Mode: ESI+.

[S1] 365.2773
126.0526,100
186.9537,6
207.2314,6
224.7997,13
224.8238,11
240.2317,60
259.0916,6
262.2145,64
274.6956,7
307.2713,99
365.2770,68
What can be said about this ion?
[M+Na]+ of C19H38N2O3: Lauramidopropyl betaine, CCCCCCCCCCCC(=O)NCCC[N+](C)(C)CC(=O)[O-], or an isomer much like it. Likely class: Carboxylic acids and derivatives. Estimated probability 0.93. Retention time: 276 s.
Structure candidates for C19H38N2O3 [M+Na]+, most likely first: Lauramidopropyl betaine, CCCCCCCCCCCC(=O)NCCC[N+](C)(C)CC(=O)[O-], p=93% | something else, p=7%

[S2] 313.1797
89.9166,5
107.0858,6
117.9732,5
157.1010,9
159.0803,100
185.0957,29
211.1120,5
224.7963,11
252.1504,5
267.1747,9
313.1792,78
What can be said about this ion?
Composition C20H25O3+; not identified further. Likely class: Prenol lipids. Estimated probability 1.00. Retention time: 259 s.

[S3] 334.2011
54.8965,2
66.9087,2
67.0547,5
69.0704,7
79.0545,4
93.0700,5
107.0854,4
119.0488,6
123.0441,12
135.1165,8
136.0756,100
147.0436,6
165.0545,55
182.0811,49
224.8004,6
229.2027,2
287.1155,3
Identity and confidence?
Likely formula C19H27NO4 ([M+H]+, ion C19H28NO4+). Likely class: Carboxylic acids and derivatives. Estimated probability 0.98. Retention time: 281 s.

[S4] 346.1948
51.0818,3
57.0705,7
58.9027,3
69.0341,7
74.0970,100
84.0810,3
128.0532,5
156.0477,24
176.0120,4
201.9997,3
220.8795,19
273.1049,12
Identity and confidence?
Unknown. Retention time: 261 s.

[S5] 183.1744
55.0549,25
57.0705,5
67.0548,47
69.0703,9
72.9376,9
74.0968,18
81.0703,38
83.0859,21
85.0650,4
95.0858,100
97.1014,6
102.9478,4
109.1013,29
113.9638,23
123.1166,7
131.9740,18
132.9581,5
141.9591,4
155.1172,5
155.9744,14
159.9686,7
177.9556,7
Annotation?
Composition C12H23O+; not identified further. Estimated probability 1.00. Retention time: 268 s.
Structure candidates for C12H22O [M+H]+, most likely first: dodec-6-en-2-one, CCCCCC=CCCCC(C)=O, p=5% | something else, p=95%

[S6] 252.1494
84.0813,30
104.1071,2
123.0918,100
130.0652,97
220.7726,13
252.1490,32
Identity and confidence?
Composition C16H18N3+; not identified further. Likely class: Indoles and derivatives. Estimated probability 0.99. Retention time: 261 s.
Structure candidates for C16H17N3 [M+H]+, most likely first: N-(1H-indol-3-ylmethyl)-1-pyridin-2-ylethanamine, CC(NCc1c[nH]c2ccccc12)c1ccccn1, p=12% | something else, p=88%

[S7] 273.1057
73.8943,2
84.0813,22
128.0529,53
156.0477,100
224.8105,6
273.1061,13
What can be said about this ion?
Assigned ions: 156.0477 C7H10NOS+, 128.0529 C6H10NS+. Composition C15H17N2OS+; not identified further. Estimated probability 0.97. Retention time: 261 s.

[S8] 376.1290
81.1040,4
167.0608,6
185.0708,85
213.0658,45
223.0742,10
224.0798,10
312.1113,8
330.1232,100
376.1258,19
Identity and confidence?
Likely formula C21H17N3O4 ([M+H]+, ion C21H18N3O4+). Estimated probability 0.99. Retention time: 275 s.
Structure candidates for C21H17N3O4 [M+H]+, most likely first: O=C(NC(Cc1ccc(O)cc1)C(=O)O)c1nccc2c1[nH]c1ccccc12 (in silico), p=16% | O=C(NC(Cc1ccc(O)cc1)C(=O)O)c1cc2c(cn1)[nH]c1ccccc12, p=11% | something else, p=73%

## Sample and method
Source: Escherichia coli
Instrument: Q Exactive HF
Preparation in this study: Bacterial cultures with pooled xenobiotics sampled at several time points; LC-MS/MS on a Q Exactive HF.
This injection: time: time point 1; method: Q Exactive HF
Study: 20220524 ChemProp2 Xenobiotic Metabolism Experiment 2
